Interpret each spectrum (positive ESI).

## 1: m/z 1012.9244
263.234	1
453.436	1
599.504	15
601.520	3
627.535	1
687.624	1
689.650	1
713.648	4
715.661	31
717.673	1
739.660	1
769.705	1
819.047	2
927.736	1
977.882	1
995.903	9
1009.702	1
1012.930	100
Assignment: triacylglycerol; TG 62:4; C65H118O6; [M+NH4]+. Elutes at 11.4 min.

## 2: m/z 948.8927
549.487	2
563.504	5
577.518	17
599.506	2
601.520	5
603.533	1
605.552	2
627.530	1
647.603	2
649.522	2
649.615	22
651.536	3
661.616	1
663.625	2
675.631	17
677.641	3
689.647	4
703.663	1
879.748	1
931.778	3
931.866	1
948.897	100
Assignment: Level 3: TG 57:1 | C60H114O6 | [M+NH4]+. Only the total of carbons and double bonds is known. Elutes at 11.4 min.

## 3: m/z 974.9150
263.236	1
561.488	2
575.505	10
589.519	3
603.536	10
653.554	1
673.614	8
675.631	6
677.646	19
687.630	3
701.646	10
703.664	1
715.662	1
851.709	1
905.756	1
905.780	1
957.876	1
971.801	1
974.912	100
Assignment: Peaks explained: 677.646 C44H85O4+, 603.536 C39H71O4+. [M+NH4]+ of TG 59:2, C62H116O6 (rule-based lipid annotation). Elutes at 11.5 min.

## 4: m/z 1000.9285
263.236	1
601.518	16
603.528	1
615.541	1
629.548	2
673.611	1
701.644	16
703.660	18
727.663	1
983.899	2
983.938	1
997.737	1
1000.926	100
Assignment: triacylglycerol; TG 61:3; C64H118O6; [M+NH4]+. Elutes at 11.5 min.

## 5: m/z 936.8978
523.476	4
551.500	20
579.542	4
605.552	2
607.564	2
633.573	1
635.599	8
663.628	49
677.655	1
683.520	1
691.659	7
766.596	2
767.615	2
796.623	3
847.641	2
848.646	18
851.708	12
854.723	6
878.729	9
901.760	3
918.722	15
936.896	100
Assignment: Fragment formulas: 691.659 C45H87O4+, 663.628 C43H83O4+, 635.599 C41H79O4+. triacylglycerol; TG 56:0; C59H114O6; [M+NH4]+. Elutes at 11.6 min.

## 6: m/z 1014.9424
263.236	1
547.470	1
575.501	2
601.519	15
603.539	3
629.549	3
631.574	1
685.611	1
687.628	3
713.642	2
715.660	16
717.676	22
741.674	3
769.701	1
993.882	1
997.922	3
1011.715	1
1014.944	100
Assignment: Level 3: TG 62:3 | C65H120O6 | [M+NH4]+. Elutes at 11.6 min.

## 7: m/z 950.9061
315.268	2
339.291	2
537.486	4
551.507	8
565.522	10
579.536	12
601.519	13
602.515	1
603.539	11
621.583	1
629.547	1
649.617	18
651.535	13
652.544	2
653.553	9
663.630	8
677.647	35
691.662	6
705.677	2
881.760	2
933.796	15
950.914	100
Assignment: Fragments: 677.647 C44H85O4+, 649.617 C42H81O4+, 579.536 C37H71O4+, 565.522 C36H69O4+. Ion formula probably C60H120NO6+. Elutes at 11.6 min.

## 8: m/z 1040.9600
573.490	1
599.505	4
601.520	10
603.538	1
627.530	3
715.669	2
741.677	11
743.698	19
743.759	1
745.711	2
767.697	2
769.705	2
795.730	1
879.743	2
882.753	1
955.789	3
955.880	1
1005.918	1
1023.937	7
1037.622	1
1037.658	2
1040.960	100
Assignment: Composition C67H126NO6+; not identified further. Confidence 0.94. Elutes at 11.7 min.

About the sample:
Species named by the depositors: Homo sapiens/Rattus norvegicus
Method: QTOF positive mode
Project: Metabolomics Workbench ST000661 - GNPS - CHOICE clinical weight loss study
